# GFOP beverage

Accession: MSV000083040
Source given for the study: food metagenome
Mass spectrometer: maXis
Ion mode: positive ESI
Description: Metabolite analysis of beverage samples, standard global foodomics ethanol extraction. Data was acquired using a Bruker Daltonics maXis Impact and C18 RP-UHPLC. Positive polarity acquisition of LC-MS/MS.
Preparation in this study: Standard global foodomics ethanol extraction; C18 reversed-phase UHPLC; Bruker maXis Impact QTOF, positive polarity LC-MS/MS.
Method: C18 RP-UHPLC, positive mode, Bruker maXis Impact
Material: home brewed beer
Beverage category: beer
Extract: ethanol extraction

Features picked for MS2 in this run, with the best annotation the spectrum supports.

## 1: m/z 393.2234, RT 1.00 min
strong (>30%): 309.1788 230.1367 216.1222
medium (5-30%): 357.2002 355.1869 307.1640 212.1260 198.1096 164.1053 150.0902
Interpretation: C17H33N2O8+; most likely C17H32N2O8 as [M+H]+. No structure assigned.
Peak assignments: 150.0902 C9H12NO+; 164.1053 C10H14NO+; 212.1260 C11H18NO3+; 216.1222 C10H18NO4+; 230.1367 C11H20NO4+; 307.1640 C16H23N2O4+ (CH10O4 lost); 309.1788 C16H25N2O4+ (CH8O4 lost); 357.2002 C17H29N2O6+ (2 H2O lost)

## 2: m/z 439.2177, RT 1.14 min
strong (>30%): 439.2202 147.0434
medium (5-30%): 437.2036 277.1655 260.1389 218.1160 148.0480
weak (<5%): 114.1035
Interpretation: C20H31N4O7+; most likely C20H30N4O7 as [M+H]+. No structure assigned.
Peak assignments: 147.0434 C9H7O2+; 218.1160 C13H16NO2+; 260.1389 C14H18N3O2+; 277.1655 C14H21N4O2+; 439.2202 C20H31N4O7+ (precursor)
Structure candidates for C20H30N4O7 [M+H]+, most likely first: N=C(N)NCCCCNC(=O)C=Cc1ccc(OC2OC(CO)C(O)C(O)C2O)cc1 (in silico), p=20%; other, p=80%

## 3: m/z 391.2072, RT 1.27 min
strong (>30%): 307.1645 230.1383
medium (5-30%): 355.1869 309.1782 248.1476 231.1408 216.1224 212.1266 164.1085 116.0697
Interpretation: C17H31N2O8+; most likely C17H30N2O8 as [M+H]+. No structure assigned.
Peak assignments: 116.0697 C5H10NO2+; 212.1266 C11H18NO3+; 216.1224 C10H18NO4+; 230.1383 C11H20NO4+; 248.1476 C11H22NO5+; 307.1645 C16H23N2O4+ (CH8O4 lost); 309.1782 C16H25N2O4+ (CH6O4 lost); 355.1869 C17H27N2O6+ (2 H2O lost)
Structure candidates for C17H30N2O8 [M+H]+, most likely first: CC(C)CC(NCC(=O)C(O)C(O)C(O)CO)C(=O)N1CCCC1C(=O)O (in silico), p=17%; CCC(C)C(NCC(=O)C(O)C(O)C(O)CO)C(=O)N1CCCC1C(=O)O (in silico), p=3%; other, p=80%

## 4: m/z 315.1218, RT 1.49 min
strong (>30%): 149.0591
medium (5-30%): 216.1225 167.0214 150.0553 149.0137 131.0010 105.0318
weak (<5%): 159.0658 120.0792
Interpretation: Diethylene glycol dibenzoate, O=C(OCCOCCOC(=O)c1ccccc1)c1ccccc1 or a close isomer (C18H18O5, [M+H]+).
Peak assignments: 105.0318 C7H5O+; 149.0591 C9H9O2+
Structure candidates for C18H18O5 [M+H]+, most likely first: Diethylene glycol dibenzoate, O=C(OCCOCCOC(=O)c1ccccc1)c1ccccc1, p=41%; other, p=59%

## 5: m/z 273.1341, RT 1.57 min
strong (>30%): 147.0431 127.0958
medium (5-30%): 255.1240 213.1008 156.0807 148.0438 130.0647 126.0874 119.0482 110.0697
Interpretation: C14H17N4O2+; most likely C14H16N4O2 as [M+H]+. No structure assigned.
Peak assignments: 110.0697 C5H8N3+; 119.0482 C8H7O+; 130.0647 C9H8N+; 147.0431 C9H7O2+; 156.0807 C11H10N+; 213.1008 C13H13N2O+ (CH4N2O lost); 255.1240 C14H15N4O+ (H2O lost)

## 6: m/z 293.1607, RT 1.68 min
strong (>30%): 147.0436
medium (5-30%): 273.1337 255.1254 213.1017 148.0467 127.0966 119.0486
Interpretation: C14H21N4O3+; most likely C14H20N4O3 as [M+H]+. No structure assigned.
Peak assignments: 119.0486 C8H7O+; 127.0966 C5H11N4+; 147.0436 C9H7O2+; 213.1017 C13H13N2O+ (CH8N2O2 lost)
Structure candidates for C14H20N4O3 [M+H]+, most likely first: N=C(N)NCC(O)CCNC(=O)C=Cc1ccc(O)cc1, p=27%; NC(N)=NCCC(O)CNC(=O)C=Cc1ccc(O)cc1, p=4%; other, p=69%

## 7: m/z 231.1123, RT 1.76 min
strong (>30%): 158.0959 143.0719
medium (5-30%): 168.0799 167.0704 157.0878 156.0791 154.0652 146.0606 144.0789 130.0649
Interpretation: [M+H]+ of Tetrahydroharman-3-carboxylic acid (C13H14N2O2); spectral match. CC1NC(C(=O)O)Cc2c1[nH]c1ccccc21.
Peak assignments: 130.0649 C9H8N+ indolylmethyl (quinolinium); 143.0719 C10H9N+•; 144.0789 C10H10N+ (C3H5NO2 lost); 154.0652 C11H8N+ (C2H7NO2 lost); 156.0791 C11H10N+ (C2H5NO2 lost); 157.0878 C11H11N+•; 158.0959 C11H12N+ (C2H3NO2 lost); 168.0799 C12H10N+ (CH5NO2 lost)

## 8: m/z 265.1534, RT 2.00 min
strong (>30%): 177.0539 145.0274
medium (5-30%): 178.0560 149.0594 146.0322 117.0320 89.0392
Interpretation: Neutral formula C14H20N2O3 ([M+H]+); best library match Feruloylputrescine, SMILES COc1cc(C=CC(=O)NCCCCN)ccc1O.
Peak assignments: 89.0392 C7H5+; 117.0320 C8H5O+; 145.0274 C9H5O2+; 149.0594 C9H9O2+ (piece *C=Cc1ccc(O)c(OC)c1); 177.0539 C10H9O3+ feruloyl acylium

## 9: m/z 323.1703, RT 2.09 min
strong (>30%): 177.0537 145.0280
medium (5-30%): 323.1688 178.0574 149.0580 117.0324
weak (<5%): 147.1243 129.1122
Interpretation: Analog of Feruloyl agmatine (COc1cc(C=CC(=O)NCCCCN=C(N)N)ccc1O); mass difference +15.9949, +O. Formula C15H22N4O4, [M+H]+. The scaffold is a hypothesis.
Peak assignments: 117.0324 C8H5O+; 145.0280 C9H5O2+; 149.0580 C9H9O2+; 177.0537 C10H9O3+; 323.1688 C15H23N4O4+ (precursor)

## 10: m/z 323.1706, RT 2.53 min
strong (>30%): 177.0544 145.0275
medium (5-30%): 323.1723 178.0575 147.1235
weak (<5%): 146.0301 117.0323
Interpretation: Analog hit: Feruloyl agmatine | COc1cc(C=CC(=O)NCCCCN=C(N)N)ccc1O | [M+H]+ | delta +15.9949 | +O. Formula C15H22N4O4, [M+H]+. Likely change: an extra oxygen (hydroxylated or oxidized form). Treat the relationship as a lead only.
Peak assignments: 117.0323 C8H5O+; 145.0275 C9H5O2+; 147.1235 C5H15N4O+; 177.0544 C10H9O3+; 323.1723 C15H23N4O4+ (precursor)

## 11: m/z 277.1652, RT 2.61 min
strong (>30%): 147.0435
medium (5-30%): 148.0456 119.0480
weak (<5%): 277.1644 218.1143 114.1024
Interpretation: Putatively Coumaroyl agmatine (C14H20N4O2, [M+H]+): NC(N)=NCCCCNC(=O)C=Cc1ccc(O)cc1.
Peak assignments: 114.1024 C5H12N3+ (piece *CCCCN=C(N)N); 119.0480 C8H7O+ (piece *C=Cc1ccc(O)cc1); 147.0435 C9H7O2+ coumaroyl acylium; 277.1644 C14H21N4O2+ (precursor)

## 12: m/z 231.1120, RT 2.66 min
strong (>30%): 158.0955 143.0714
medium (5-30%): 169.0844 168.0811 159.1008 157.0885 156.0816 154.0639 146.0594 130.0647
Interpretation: Level 2: Tetrahydroharman-3-carboxylic acid | C13H14N2O2 | [M+H]+ | CC1NC(C(=O)O)Cc2c1[nH]c1ccccc21.
Peak assignments: 130.0647 C9H8N+ indolylmethyl (quinolinium); 143.0714 C10H9N+•; 146.0594 C9H8NO+ (C4H7NO lost); 154.0639 C11H8N+ (C2H7NO2 lost); 158.0955 C11H12N+ (C2H3NO2 lost); 168.0811 C12H10N+ (CH5NO2 lost)

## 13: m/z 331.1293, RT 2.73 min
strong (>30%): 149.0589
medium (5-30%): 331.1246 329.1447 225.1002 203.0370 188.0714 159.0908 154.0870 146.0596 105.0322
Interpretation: Unassigned.

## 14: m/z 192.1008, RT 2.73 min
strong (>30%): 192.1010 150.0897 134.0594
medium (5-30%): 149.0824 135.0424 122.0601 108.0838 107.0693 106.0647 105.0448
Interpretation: The ion is C11H14NO2+.
Peak assignments: 106.0647 C7H8N+ (C4H6O2 lost); 122.0601 C7H8NO+ (C4H6O lost); 134.0594 C8H8NO+ (C3H6O lost); 135.0424 C8H7O2+ (C3H7N lost); 149.0824 C9H11NO+•; 150.0897 C9H12NO+ (C2H2O lost); 192.1010 C11H14NO2+ (precursor)

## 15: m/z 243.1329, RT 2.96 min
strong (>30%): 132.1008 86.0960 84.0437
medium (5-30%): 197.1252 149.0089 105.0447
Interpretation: The ion is C11H19N2O4+.
Peak assignments: 84.0437 C4H6NO+; 86.0960 C5H12N+; 105.0447 C6H5N2+; 132.1008 C6H14NO2+

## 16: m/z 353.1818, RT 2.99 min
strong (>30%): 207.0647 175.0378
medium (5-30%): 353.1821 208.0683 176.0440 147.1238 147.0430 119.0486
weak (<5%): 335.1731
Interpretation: C16H25N4O5+; most likely C16H24N4O5 as [M+H]+. No structure assigned.
Peak assignments: 119.0486 C8H7O+; 147.0430 C9H7O2+; 147.1238 C5H15N4O+; 175.0378 C10H7O3+; 207.0647 C11H11O4+; 353.1821 C16H25N4O5+ (precursor)
Structure candidates for C16H24N4O5 [M+H]+, most likely first: COc1cc(C=CC(=O)NCCC(O)CN=C(N)N)cc(OC)c1O (in silico), p=15%; COc1cc(C=CC(=O)NCC(O)CCN=C(N)N)cc(OC)c1O (in silico), p=3%; other, p=82%

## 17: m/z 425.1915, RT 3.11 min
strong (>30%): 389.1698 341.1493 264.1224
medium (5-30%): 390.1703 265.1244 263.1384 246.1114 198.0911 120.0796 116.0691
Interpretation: C20H29N2O8+; most likely C20H28N2O8 as [M+H]+. No structure assigned. Likely class: Carboxylic acids and derivatives.
Peak assignments: 116.0691 C5H10NO2+; 120.0796 C8H10N+; 198.0911 C13H12NO+; 246.1114 C14H16NO3+; 263.1384 C14H19N2O3+; 264.1224 C14H18NO4+; 341.1493 C19H21N2O4+ (CH8O4 lost); 389.1698 C20H25N2O6+ (2 H2O lost)
Structure candidates for C20H28N2O8 [M+H]+, most likely first: O=C(CNC(Cc1ccccc1)C(=O)N1CCCC1C(=O)O)C(O)C(O)C(O)CO (in silico), p=19%; O=C(O)C1CCCN1C(=O)C(Cc1ccccc1)NCC1(O)OC(CO)C(O)C1O (in silico), p=4%; other, p=77%

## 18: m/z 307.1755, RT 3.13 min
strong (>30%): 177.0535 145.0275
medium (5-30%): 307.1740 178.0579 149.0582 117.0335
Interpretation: Formula C15H22N4O3, ion [M+H]+. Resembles Feruloyl agmatine (C(N)(N)=NCCCCNC(=O)C=Cc1ccc(O)c(OC)c1) but not peak for peak; possibly an isomer.
Peak assignments: 117.0335 C8H5O+; 145.0275 C9H5O2+; 149.0582 C9H9O2+; 177.0535 C10H9O3+; 307.1740 C15H23N4O3+ (precursor)

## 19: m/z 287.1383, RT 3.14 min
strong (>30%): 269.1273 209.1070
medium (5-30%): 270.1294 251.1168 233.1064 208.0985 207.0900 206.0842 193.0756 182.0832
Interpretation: C16H19N2O3+; most likely C16H18N2O3 as [M+H]+. No structure assigned.
Peak assignments: 182.0832 C12H10N2+•; 193.0756 C13H9N2+ (C3H10O3 lost); 206.0842 C14H10N2+•; 207.0900 C14H11N2+ (C2H8O3 lost); 208.0985 C14H12N2+•; 209.1070 C14H13N2+ (C2H6O3 lost); 233.1064 C16H13N2+ (3 H2O lost); 251.1168 C16H15N2O+ (2 H2O lost); 269.1273 C16H17N2O2+ (H2O lost)
Structure candidates for C16H18N2O3 [M+H]+, most likely first: 5-(9H-pyrido[3,4-b]indol-1-yl)pentane-1,2,5-triol, OCC(O)CCC(O)c1nccc2c1[nH]c1ccccc12 (in silico), p=7%; CC(C(O)CO)C(O)c1nccc2c1[nH]c1ccccc12 (in silico), p=5%; OCC(O)C(O)CCc1nccc2c1[nH]c1ccccc12 (in silico), p=3%; other, p=85%

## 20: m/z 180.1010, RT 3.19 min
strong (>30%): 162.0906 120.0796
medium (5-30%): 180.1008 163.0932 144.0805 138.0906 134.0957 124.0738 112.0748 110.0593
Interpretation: C10H14NO2+; most likely C10H13NO2 as [M+H]+. No structure assigned.
Peak assignments: 110.0593 C6H8NO+ (C4H6O lost); 112.0748 C6H10NO+ (C4H4O lost); 120.0796 C8H10N+ (C2H4O2 lost); 124.0738 C7H10NO+ (C3H4O lost); 134.0957 C9H12N+ (CH2O2 lost); 138.0906 C8H12NO+ (C2H2O lost); 144.0805 C10H10N+ (2 H2O lost); 162.0906 C10H12NO+ (H2O lost); 180.1008 C10H14NO2+ (precursor)

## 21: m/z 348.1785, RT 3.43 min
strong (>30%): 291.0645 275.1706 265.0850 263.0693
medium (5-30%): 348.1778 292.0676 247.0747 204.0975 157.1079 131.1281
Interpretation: No confident match or formula.

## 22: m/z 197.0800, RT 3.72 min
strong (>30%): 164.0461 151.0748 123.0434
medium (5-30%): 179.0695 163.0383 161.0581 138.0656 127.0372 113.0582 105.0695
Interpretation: C10H13O4+; most likely C10H12O4 as [M+H]+. No structure assigned.
Peak assignments: 105.0695 C8H9+ (C2H4O4 lost); 113.0582 C6H9O2+ (C4H4O2 lost); 123.0434 C7H7O2+ (C3H6O2 lost); 127.0372 C6H7O3+ (C4H6O lost); 138.0656 C8H10O2+•; 151.0748 C9H11O2+ (CH2O2 lost); 161.0581 C10H9O2+ (2 H2O lost); 163.0383 C9H7O3+ (CH6O lost); 164.0461 C9H8O3+•; 179.0695 C10H11O3+ (H2O lost)
Structure candidates for C10H12O4 [M+H]+, most likely first: Phlorisobutyrophenone, CC(C)C(=O)c1c(O)cc(O)cc1O, p=34%; 1-(2,4,6-trihydroxyphenyl)butan-1-one, CCCC(=O)c1c(O)cc(O)cc1O, p=12%; 1-(2,4,6-trihydroxyphenyl)butan-2-one, CCC(=O)Cc1c(O)cc(O)cc1O, p=7%; 2',4',5'-Trihydroxybutyrophenone, CCCC(=O)c1cc(O)c(O)cc1O, p=6%; 1-(2,4-dihydroxy-6-methoxyphenyl)propan-1-one, CCC(=O)c1c(O)cc(O)cc1OC, p=5%; other, p=36%

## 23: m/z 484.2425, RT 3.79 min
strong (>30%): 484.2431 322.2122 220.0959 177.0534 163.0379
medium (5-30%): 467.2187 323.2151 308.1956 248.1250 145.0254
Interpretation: The ion is best explained as C26H34N3O6+.
Peak assignments: 163.0379 C9H7O3+; 177.0534 C10H9O3+; 220.0959 C12H14NO3+; 248.1250 C14H18NO3+; 308.1956 C16H26N3O3+; 484.2431 C26H34N3O6+ (precursor)

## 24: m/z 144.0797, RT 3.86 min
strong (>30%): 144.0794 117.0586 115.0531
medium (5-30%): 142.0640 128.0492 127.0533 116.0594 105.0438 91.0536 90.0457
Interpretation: The ion is C10H10N+.
Peak assignments: 91.0536 C7H7+ (C3H3N lost); 115.0531 C9H7+ (CH3N lost); 127.0533 C10H7+ (NH3 lost); 128.0492 C9H6N+ (CH4 lost); 144.0794 C10H10N+ (precursor)

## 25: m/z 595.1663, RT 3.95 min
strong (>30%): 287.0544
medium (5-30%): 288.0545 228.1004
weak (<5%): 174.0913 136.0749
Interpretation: The ion is C27H31O15+. Likely class: Flavonoids.
Peak assignments: 287.0544 C15H11O6+

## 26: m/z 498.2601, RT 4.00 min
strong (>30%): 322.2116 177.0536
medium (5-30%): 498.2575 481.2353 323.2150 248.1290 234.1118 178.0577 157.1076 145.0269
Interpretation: The ion is C27H36N3O6+.
Peak assignments: 145.0269 C9H5O2+; 177.0536 C10H9O3+; 234.1118 C13H16NO3+; 248.1290 C17H16N2+•; 322.2116 C17H28N3O3+

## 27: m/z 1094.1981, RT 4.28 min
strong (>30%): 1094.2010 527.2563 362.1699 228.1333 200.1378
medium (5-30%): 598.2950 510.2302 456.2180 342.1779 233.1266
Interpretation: Unassigned.

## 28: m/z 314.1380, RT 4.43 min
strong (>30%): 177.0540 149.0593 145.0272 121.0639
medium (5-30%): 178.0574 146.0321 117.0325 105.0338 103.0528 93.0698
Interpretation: Putatively feruloyltyramine (C18H19NO4, [M+H]+): COc1cc(C=CC(=O)NCCc2ccc(O)cc2)ccc1O.
Peak assignments: 93.0698 C7H9+; 103.0528 C8H7+; 117.0325 C8H5O+; 121.0639 C8H9O+ (piece *CCc1ccc(O)cc1); 145.0272 C9H5O2+; 149.0593 C9H9O2+ (piece *C=Cc1ccc(O)c(OC)c1); 177.0540 C10H9O3+ feruloyl acylium

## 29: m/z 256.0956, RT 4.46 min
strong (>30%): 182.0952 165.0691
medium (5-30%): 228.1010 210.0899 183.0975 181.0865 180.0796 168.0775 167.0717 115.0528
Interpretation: C15H14NO3+; most likely C15H13NO3 as [M+H]+. No structure assigned.
Peak assignments: 115.0528 C9H7+; 165.0691 C13H9+ (C2H5NO3 lost); 167.0717 C12H9N+•; 180.0796 C13H10N+ (C2H4O3 lost); 182.0952 C13H12N+ (C2H2O3 lost); 210.0899 C14H12NO+ (CH2O2 lost); 228.1010 C14H14NO2+ (CO lost)
Structure candidates for C15H13NO3 [M+H]+, most likely first: O=Cc1ccc2n1C(Cc1ccccc1)C(=O)OC2, p=50%; O=C(O)Cc1cc2c([nH]1)C(=O)c1ccccc1CC2, p=4%; other, p=46%

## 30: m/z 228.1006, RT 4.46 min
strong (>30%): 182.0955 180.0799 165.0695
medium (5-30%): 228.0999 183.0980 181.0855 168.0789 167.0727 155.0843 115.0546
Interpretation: The ion is C14H14NO2+. Possibly an in-source product of 29.
Peak assignments: 115.0546 C9H7+; 155.0843 C12H11+ (C2H3NO2 lost); 165.0695 C13H9+ (CH5NO2 lost); 167.0727 C12H9N+•; 180.0799 C13H10N+ (CH4O2 lost); 182.0955 C13H12N+ (CH2O2 lost); 228.0999 C14H14NO2+ (precursor)

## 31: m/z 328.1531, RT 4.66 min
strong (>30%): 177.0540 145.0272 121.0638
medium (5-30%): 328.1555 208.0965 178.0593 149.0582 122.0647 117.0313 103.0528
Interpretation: The ion is C19H22NO4+.
Peak assignments: 103.0528 C8H7+; 121.0638 C8H9O+; 145.0272 C9H5O2+; 149.0582 C9H9O2+; 177.0540 C10H9O3+; 208.0965 C11H14NO3+; 328.1555 C19H22NO4+ (precursor)

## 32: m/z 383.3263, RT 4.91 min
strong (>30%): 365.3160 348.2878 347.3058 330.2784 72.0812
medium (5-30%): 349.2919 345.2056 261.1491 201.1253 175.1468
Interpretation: C22H43N2O3+; most likely C22H42N2O3 as [M+H]+. No structure assigned.
Peak assignments: 72.0812 C4H10N+; 175.1468 C13H19+; 201.1253 C14H17O+; 330.2784 C22H36NO+ (2 H2O + NH3 lost); 347.3058 C22H39N2O+ (2 H2O lost); 348.2878 C22H38NO2+ (H2O + NH3 lost); 365.3160 C22H41N2O2+ (H2O lost)

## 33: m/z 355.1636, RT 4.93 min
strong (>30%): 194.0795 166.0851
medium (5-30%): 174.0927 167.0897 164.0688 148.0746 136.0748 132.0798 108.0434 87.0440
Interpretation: C20H23N2O4+; most likely C20H22N2O4 as [M+H]+. No structure assigned.
Peak assignments: 87.0440 C4H7O2+; 108.0434 C6H6NO+; 132.0798 C9H10N+; 136.0748 C8H10NO+; 148.0746 C9H10NO+; 164.0688 C9H10NO2+; 166.0851 C9H12NO2+; 194.0795 C10H12NO3+

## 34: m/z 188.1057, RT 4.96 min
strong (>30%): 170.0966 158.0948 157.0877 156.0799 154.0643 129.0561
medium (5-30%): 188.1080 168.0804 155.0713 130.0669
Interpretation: C12H14NO+; most likely C12H13NO as [M+H]+. No structure assigned.
Peak assignments: 129.0561 C9H7N+•; 154.0643 C11H8N+ (CH6O lost); 155.0713 C11H9N+•; 156.0799 C11H10N+ (CH4O lost); 157.0877 C11H11N+•; 158.0948 C11H12N+ (CH2O lost); 170.0966 C12H12N+ (H2O lost); 188.1080 C12H14NO+ (precursor)

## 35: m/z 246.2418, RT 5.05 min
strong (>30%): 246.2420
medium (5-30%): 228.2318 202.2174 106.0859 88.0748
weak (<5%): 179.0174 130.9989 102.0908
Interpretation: The ion is C14H32NO2+.
Peak assignments: 228.2318 C14H30NO+ (H2O lost); 246.2420 C14H32NO2+ (precursor)

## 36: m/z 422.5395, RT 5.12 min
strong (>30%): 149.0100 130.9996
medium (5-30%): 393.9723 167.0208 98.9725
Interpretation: Not annotated.

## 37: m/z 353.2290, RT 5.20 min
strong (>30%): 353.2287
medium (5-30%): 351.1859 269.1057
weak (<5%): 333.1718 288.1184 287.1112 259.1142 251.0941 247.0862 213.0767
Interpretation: No annotation.

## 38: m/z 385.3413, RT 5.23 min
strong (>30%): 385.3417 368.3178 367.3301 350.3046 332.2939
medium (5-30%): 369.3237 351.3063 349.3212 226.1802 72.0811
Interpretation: C22H45N2O3+; most likely C22H44N2O3 as [M+H]+. No structure assigned.
Peak assignments: 72.0811 C4H10N+; 226.1802 C13H24NO2+; 332.2939 C22H38NO+ (2 H2O + NH3 lost); 349.3212 C22H41N2O+ (2 H2O lost); 350.3046 C22H40NO2+ (H2O + NH3 lost); 367.3301 C22H43N2O2+ (H2O lost); 385.3417 C22H45N2O3+ (precursor)
